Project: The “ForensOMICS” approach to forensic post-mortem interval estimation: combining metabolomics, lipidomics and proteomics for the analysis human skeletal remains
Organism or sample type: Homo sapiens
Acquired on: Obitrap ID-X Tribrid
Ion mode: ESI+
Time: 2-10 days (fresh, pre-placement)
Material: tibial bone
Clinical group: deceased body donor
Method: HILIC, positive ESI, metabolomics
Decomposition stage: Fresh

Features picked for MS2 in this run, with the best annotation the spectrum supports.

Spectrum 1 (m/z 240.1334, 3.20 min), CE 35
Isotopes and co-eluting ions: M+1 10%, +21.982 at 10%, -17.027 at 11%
mz:68.0490 ab:143 (C4H6N+ (C7H12N2O3 lost))
mz:70.0647 ab:132 (C4H8N+ (C7H10N2O3 lost))
mz:72.0803 ab:74 (C4H10N+ (C7H8N2O3 lost))
mz:98.0595 ab:136 (C5H8NO+ (C6H10N2O2 lost))
mz:114.0544 ab:217 (C5H8NO2+ (C6H10N2O lost))
mz:127.0858 ab:81 (C6H11N2O+ (C5H7NO2 lost))
mz:153.1016 ab:124 (C8H13N2O+ (C3H5NO2 lost))
mz:181.0964 ab:1000 (C9H13N2O2+ (C2H5NO lost))
mz:182.1529 ab:69
mz:209.0913 ab:231 (C10H13N2O3+ (CH5N lost))
Interpretation: Ion C11H18N3O3+, likely [M+H]+ of C11H17N3O3; structure open. Likely class: Carboxylic acids and derivatives.

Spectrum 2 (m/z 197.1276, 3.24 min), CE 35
mz:70.0648 ab:364 (C4H8N+ (C6H9NO2 lost))
mz:98.0596 ab:1000 (C5H8NO+ (C5H9NO lost))
mz:126.0544 ab:209 (C6H8NO2+ (C4H9N lost))
Interpretation: Composition C10H17N2O2+; not identified further. Likely class: Carboxylic acids and derivatives.
Ranked candidates for C10H16N2O2 [M+H]+: 2-(pyrrolidine-1-carbonyl)pyrrolidine-1-carbaldehyde, O=CN1CCCC1C(=O)N1CCCC1: 14% | 1-(2-oxo-2-pyrrolidin-1-ylethyl)pyrrolidin-2-one, O=C(CN1CCCC1=O)N1CCCC1: 3% | other: 83%

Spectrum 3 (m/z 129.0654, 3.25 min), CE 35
mz:52.0663 ab:26
mz:56.0491 ab:46 (C3H6N+ (C2H3NO2 lost))
mz:58.0648 ab:429 (C3H8N+ (C2HNO2 lost))
mz:69.0332 ab:36 (C4H5O+ (CH4N2O lost))
mz:84.0440 ab:48 (C4H6NO+ (CH3NO lost))
mz:86.0596 ab:833 (C4H8NO+ (HNCO lost))
mz:112.0390 ab:27
mz:129.0653 ab:1000 (C5H9N2O2+ (precursor))
Interpretation: Ion C5H9N2O2+, likely [M+H]+ of C5H8N2O2; structure open.
Ranked candidates for C5H8N2O2 [M+H]+: 5,6-dihydro thymine, CC1CNC(=O)NC1=O: 17% | 5,5-Dimethylhydantoin, CC1(C)NC(=O)NC1=O: 8% | other: 75%
